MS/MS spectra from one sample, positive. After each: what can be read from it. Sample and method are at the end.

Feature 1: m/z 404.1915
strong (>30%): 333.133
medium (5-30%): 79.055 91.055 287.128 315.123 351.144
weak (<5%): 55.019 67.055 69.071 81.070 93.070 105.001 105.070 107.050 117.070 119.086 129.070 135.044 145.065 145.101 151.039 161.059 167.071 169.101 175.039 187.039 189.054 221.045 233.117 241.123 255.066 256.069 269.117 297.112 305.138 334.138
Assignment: Ion C18H30NO9+, likely [M+NH4]+ of C18H26O9; structure open. Confidence 0.98. CE 27.5.
Assigned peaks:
  67.055 C5H7+
  79.055 C6H7+
  81.070 C6H9+
  91.055 C7H7+
  93.070 C7H9+
  105.070 C8H9+
  221.045 C11H9O5+ (loss of C7H21NO4)
  269.117 C17H17O3+ (loss of CH13NO6)
  287.128 C17H19O4+ (loss of CH11NO5)
  315.123 C18H19O5+ (loss of H11NO4)
  333.133 C18H21O6+ (loss of H9NO3)
  351.144 C18H23O7+ (loss of 2 H2O + NH3)

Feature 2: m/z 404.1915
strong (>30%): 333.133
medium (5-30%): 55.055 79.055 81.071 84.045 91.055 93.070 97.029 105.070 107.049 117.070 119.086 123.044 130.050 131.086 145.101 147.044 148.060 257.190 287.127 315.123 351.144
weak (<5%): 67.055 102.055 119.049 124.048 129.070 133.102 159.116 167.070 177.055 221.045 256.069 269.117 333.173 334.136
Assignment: Ion C18H30NO9+, likely [M+NH4]+ of C18H26O9; structure open. Confidence 0.95. CE 27.5.
Assigned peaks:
  55.055 C4H7+
  79.055 C6H7+
  81.071 C6H9+
  91.055 C7H7+
  93.070 C7H9+
  97.029 C5H5O2+
  105.070 C8H9+
  107.049 C7H7O+
  117.070 C9H9+
  119.049 C8H7O+
  119.086 C9H11+
  123.044 C7H7O2+
  129.070 C10H9+
  131.086 C10H11+
  133.102 C10H13+
  145.101 C11H13+
  147.044 C9H7O2+
  159.116 C12H15+
  167.070 C9H11O3+
  177.055 C10H9O3+
  221.045 C11H9O5+ (loss of C7H21NO4)
  269.117 C17H17O3+ (loss of CH13NO6)
  315.123 C18H19O5+ (loss of H11NO4)
  333.133 C18H21O6+ (loss of H9NO3)
  351.144 C18H23O7+ (loss of 2 H2O + NH3)

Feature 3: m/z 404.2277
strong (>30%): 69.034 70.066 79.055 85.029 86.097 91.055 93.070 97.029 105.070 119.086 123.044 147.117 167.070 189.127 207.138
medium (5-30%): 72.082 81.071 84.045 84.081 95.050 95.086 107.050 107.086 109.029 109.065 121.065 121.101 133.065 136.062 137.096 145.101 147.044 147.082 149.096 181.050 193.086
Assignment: The ion is C19H34NO8+. Confidence 1.00. CE 27.5.
Assigned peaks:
  69.034 C4H5O+
  79.055 C6H7+
  81.071 C6H9+
  85.029 C4H5O2+
  91.055 C7H7+
  93.070 C7H9+
  95.050 C6H7O+
  95.086 C7H11+
  97.029 C5H5O2+
  105.070 C8H9+
  107.050 C7H7O+
  107.086 C8H11+
  109.029 C6H5O2+
  109.065 C7H9O+
  119.086 C9H11+
  121.065 C8H9O+
  121.101 C9H13+
  123.044 C7H7O2+
  133.065 C9H9O+
  137.096 C9H13O+
  145.101 C11H13+
  147.044 C9H7O2+
  147.117 C11H15+
  149.096 C10H13O+
  167.070 C9H11O3+
  181.050 C9H9O4+
  189.127 C13H17O+
  193.086 C11H13O3+
  207.138 C13H19O2+ (loss of C6H15NO6)

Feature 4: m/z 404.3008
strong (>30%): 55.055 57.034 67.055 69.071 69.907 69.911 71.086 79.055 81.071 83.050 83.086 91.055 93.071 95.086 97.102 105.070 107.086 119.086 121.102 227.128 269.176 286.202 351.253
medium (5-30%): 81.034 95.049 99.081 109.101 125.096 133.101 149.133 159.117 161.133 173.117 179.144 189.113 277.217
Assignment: The ion is C21H42NO6+. Confidence 0.97. CE 27.5.
Assigned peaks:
  55.055 C4H7+
  57.034 C3H5O+
  67.055 C5H7+
  69.071 C5H9+
  71.086 C5H11+
  79.055 C6H7+
  81.034 C5H5O+
  81.071 C6H9+
  83.050 C5H7O+
  83.086 C6H11+
  91.055 C7H7+
  93.071 C7H9+
  95.049 C6H7O+
  95.086 C7H11+
  97.102 C7H13+
  99.081 C6H11O+
  105.070 C8H9+
  107.086 C8H11+
  109.101 C8H13+
  119.086 C9H11+
  121.102 C9H13+
  125.096 C8H13O+
  133.101 C10H13+
  149.133 C11H17+
  159.117 C12H15+
  161.133 C12H17+
  173.117 C9H17O3+
  179.144 C12H19O+
  189.113 C9H17O4+
  286.202 C15H28NO4+ (loss of C6H14O2)
  351.253 C21H35O4+ (loss of 2 H2O + NH3)

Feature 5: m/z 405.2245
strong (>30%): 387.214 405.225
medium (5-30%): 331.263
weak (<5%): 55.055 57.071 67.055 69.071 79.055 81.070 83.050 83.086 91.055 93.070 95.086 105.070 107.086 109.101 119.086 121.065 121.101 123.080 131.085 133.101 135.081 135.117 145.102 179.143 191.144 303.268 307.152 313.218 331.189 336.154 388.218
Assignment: Ion C21H34NaO6+, likely [M+Na]+ of C21H34O6; structure open. Confidence 0.96. CE 27.5.
Assigned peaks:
  55.055 C4H7+
  67.055 C5H7+
  69.071 C5H9+
  79.055 C6H7+
  81.070 C6H9+
  83.050 C5H7O+
  91.055 C7H7+
  93.070 C7H9+
  95.086 C7H11+
  105.070 C8H9+
  107.086 C8H11+
  119.086 C9H11+
  121.101 C9H13+
  133.101 C10H13+
  135.081 C9H11O+
  307.152 C15H24NaO5+ (loss of C6H10O)
  387.214 C21H32NaO5+ (loss of H2O)
  405.225 C21H34NaO6+ (precursor)

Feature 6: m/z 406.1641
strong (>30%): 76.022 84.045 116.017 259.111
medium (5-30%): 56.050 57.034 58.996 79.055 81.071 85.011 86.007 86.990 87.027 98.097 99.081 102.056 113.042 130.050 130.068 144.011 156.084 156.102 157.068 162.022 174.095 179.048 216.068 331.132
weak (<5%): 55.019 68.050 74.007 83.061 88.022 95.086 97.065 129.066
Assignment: Ion C16H28N3O7S+, likely [M+H]+ of C16H27N3O7S; structure open. Likely class: Carboxylic acids and derivatives. Confidence 0.93. CE 27.5.
Candidates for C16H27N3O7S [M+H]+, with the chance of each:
  CCCC(CC=O)SCC(NC(=O)CCC(N)C(=O)O)C(=O)NCC(=O)O 0.30
  none of these 0.70
Assigned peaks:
  55.019 C3H3O+
  56.050 C3H6N+
  57.034 C3H5O+
  58.996 C2H3S+
  76.022 C2H6NS+
  79.055 C6H7+
  81.071 C6H9+
  84.045 C4H6NO+
  85.011 C4H5S+
  86.007 C3H4NS+
  86.990 C3H3OS+
  87.027 C4H7S+
  95.086 C7H11+
  98.097 C6H12N+
  99.081 C6H11O+
  102.056 C4H8NO2+
  113.042 C6H9S+
  116.017 C4H6NOS+
  130.050 C5H8NO3+
  130.068 C6H12NS+
  144.011 C5H6NO2S+
  156.084 C8H14NS+
  156.102 C8H14NO2+
  157.068 C8H13OS+
  162.022 C5H8NO3S+
  174.095 C8H16NOS+
  259.111 C11H19N2O3S+ (loss of C5H9NO4)
  331.132 C14H23N2O5S+ (loss of C2H5NO2)

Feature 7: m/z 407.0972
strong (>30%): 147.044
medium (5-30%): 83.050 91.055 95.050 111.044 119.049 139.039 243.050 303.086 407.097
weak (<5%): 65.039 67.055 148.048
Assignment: Tentative composition C19H19O10+. Confidence 0.73. CE 27.5.
Assigned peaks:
  67.055 C5H7+
  83.050 C5H7O+
  91.055 C7H7+
  95.050 C6H7O+
  111.044 C6H7O2+
  119.049 C8H7O+
  139.039 C7H7O3+
  147.044 C9H7O2+
  243.050 C10H11O7+ (loss of C9H8O3)
  303.086 C16H15O6+ (loss of C3H4O4)
  407.097 C19H19O10+ (precursor)

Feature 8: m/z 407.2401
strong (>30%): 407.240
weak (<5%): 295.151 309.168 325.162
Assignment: The ion is C21H36NaO6+. Confidence 0.93. CE 27.5.
Assigned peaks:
  295.151 C14H24NaO5+ (loss of C7H12O)
  309.168 C15H26NaO5+ (loss of C6H10O)
  325.162 C15H26NaO6+ (loss of C6H10)
  407.240 C21H36NaO6+ (precursor)

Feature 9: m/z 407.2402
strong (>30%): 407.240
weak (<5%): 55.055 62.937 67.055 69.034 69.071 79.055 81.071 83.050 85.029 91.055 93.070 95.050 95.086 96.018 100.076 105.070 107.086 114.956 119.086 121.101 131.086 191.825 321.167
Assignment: Ion C21H36NaO6+, likely [M+Na]+ of C21H36O6; structure open. Confidence 0.91. CE 27.5.
Assigned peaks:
  55.055 C4H7+
  67.055 C5H7+
  69.034 C4H5O+
  69.071 C5H9+
  79.055 C6H7+
  81.071 C6H9+
  83.050 C5H7O+
  85.029 C4H5O2+
  91.055 C7H7+
  93.070 C7H9+
  95.050 C6H7O+
  95.086 C7H11+
  105.070 C8H9+
  107.086 C8H11+
  119.086 C9H11+
  121.101 C9H13+
  131.086 C10H11+
  321.167 C16H26NaO5+ (loss of C5H10O)
  407.240 C21H36NaO6+ (precursor)

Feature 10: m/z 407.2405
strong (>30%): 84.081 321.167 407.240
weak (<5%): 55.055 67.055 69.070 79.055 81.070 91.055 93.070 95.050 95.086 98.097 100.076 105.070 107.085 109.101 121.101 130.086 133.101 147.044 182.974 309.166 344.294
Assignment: Not annotated. CE 27.5.

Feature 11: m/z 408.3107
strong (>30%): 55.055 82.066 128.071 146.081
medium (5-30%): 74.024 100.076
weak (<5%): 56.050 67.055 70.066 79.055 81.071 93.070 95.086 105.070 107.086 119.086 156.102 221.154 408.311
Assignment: Ion C24H42NO4+, likely [M+H]+ of C24H41NO4; structure open. Likely class: Carboxylic acids and derivatives. Confidence 0.91. CE 27.5.
Candidates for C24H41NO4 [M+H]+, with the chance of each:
  CCCCCC=CCC=CCCCCCCCC(=O)OC1CC(C(=O)O)N(C)C1 (in silico) 0.12
  none of these 0.88
Assigned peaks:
  55.055 C4H7+
  74.024 C2H4NO2+
  82.066 C5H8N+
  100.076 C5H10NO+
  105.070 C8H9+
  128.071 C6H10NO2+
  146.081 C6H12NO3+
  408.311 C24H42NO4+ (precursor)

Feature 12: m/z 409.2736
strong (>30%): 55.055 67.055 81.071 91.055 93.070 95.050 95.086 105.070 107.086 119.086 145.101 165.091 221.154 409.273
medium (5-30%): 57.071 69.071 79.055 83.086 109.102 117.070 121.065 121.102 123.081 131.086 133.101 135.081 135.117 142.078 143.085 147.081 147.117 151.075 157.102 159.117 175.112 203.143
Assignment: The ion is C27H37O3+. Confidence 0.99. CE 27.5.
Assigned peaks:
  55.055 C4H7+
  57.071 C4H9+
  67.055 C5H7+
  69.071 C5H9+
  79.055 C6H7+
  81.071 C6H9+
  83.086 C6H11+
  91.055 C7H7+
  93.070 C7H9+
  95.050 C6H7O+
  95.086 C7H11+
  105.070 C8H9+
  107.086 C8H11+
  109.102 C8H13+
  117.070 C9H9+
  119.086 C9H11+
  121.065 C8H9O+
  121.102 C9H13+
  123.081 C8H11O+
  131.086 C10H11+
  133.101 C10H13+
  135.081 C9H11O+
  135.117 C10H15+
  142.078 C11H10+•
  143.085 C11H11+
  145.101 C11H13+
  147.081 C10H11O+
  147.117 C11H15+
  151.075 C9H11O2+
  157.102 C12H13+
  159.117 C12H15+
  165.091 C10H13O2+
  175.112 C12H15O+
  203.143 C14H19O+
  221.154 C14H21O2+ (loss of C13H16O)
  409.273 C27H37O3+ (precursor)

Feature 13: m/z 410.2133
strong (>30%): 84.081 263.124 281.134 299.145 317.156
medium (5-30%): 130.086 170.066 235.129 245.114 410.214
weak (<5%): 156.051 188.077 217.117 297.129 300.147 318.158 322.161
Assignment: Unassigned. CE 27.5.

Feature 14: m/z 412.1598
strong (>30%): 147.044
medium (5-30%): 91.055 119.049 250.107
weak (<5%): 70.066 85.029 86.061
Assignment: The ion is C19H26NO9+. Likely class: Organooxygen compounds. Confidence 0.96. CE 27.5.
Assigned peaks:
  70.066 C4H8N+
  91.055 C7H7+
  119.049 C8H7O+
  147.044 C9H7O2+
  250.107 C13H16NO4+ (loss of C6H10O5)

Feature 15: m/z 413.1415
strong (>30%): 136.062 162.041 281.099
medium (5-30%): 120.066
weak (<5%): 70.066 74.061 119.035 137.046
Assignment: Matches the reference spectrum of N6-Threonylcarbamoyladenosine. Formula C15H20N6O8, ion [M+H]+, structure CC(O)C(NC(=O)Nc1ncnc2c1ncn2C1OC(CO)C(O)C1O)C(=O)O. (Purine nucleosides). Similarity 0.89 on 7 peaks. CE 27.5.
Assigned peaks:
  74.061 C3H8NO+
  119.035 C5H3N4+
  120.066 C4H10NO3+ from *NC(C(=O)O)C(C)O
  136.062 C5H6N5+ protonated adenine
  162.041 C6H4N5O+
  281.099 C10H13N6O4+ from *n1cnc2c(NC(=O)NC(C(=O)O)C(C)O)ncnc21

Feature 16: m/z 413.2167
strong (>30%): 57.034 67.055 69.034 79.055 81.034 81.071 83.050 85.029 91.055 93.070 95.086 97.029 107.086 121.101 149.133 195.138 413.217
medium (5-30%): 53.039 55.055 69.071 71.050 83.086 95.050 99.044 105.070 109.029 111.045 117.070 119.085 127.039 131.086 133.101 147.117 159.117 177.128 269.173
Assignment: The ion is C21H33O8+. Confidence 0.96. CE 27.5.
Assigned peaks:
  53.039 C4H5+
  55.055 C4H7+
  57.034 C3H5O+
  67.055 C5H7+
  69.034 C4H5O+
  69.071 C5H9+
  71.050 C4H7O+
  79.055 C6H7+
  81.034 C5H5O+
  81.071 C6H9+
  83.050 C5H7O+
  83.086 C6H11+
  85.029 C4H5O2+
  91.055 C7H7+
  93.070 C7H9+
  95.050 C6H7O+
  95.086 C7H11+
  97.029 C5H5O2+
  99.044 C5H7O2+
  105.070 C8H9+
  107.086 C8H11+
  109.029 C6H5O2+
  111.045 C6H7O2+
  117.070 C9H9+
  119.085 C9H11+
  121.101 C9H13+
  127.039 C6H7O3+
  131.086 C10H11+
  133.101 C10H13+
  147.117 C11H15+
  149.133 C11H17+
  159.117 C12H15+
  177.128 C12H17O+
  195.138 C12H19O2+
  413.217 C21H33O8+ (precursor)

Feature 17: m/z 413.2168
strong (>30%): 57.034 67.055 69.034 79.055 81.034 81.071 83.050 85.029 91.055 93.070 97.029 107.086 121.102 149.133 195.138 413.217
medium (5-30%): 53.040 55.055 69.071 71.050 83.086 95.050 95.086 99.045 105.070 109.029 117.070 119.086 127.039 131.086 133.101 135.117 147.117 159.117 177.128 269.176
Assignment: The ion is C21H33O8+. Confidence 0.96. CE 27.5.
Assigned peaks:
  53.040 C4H5+
  55.055 C4H7+
  57.034 C3H5O+
  67.055 C5H7+
  69.034 C4H5O+
  69.071 C5H9+
  71.050 C4H7O+
  79.055 C6H7+
  81.034 C5H5O+
  81.071 C6H9+
  83.050 C5H7O+
  83.086 C6H11+
  85.029 C4H5O2+
  91.055 C7H7+
  93.070 C7H9+
  95.050 C6H7O+
  95.086 C7H11+
  97.029 C5H5O2+
  99.045 C5H7O2+
  105.070 C8H9+
  107.086 C8H11+
  109.029 C6H5O2+
  117.070 C9H9+
  119.086 C9H11+
  121.102 C9H13+
  127.039 C6H7O3+
  131.086 C10H11+
  133.101 C10H13+
  135.117 C10H15+
  147.117 C11H15+
  149.133 C11H17+
  159.117 C12H15+
  177.128 C12H17O+
  195.138 C12H19O2+
  269.176 C15H25O4+ (loss of C6H8O4)
  413.217 C21H33O8+ (precursor)

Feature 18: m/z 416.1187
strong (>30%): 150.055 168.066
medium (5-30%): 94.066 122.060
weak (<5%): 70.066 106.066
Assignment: Tentative composition C17H22NO11+. Confidence 0.57. CE 27.5.
Assigned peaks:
  94.066 C6H8N+
  122.060 C7H8NO+
  150.055 C8H8NO2+
  168.066 C8H10NO3+

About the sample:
Study organism: Albizia julibrissin
Acquired on: Q Exactive
Data set: Reference metabolome of Albizia julibrissin, several tissues, redundant spectra removed
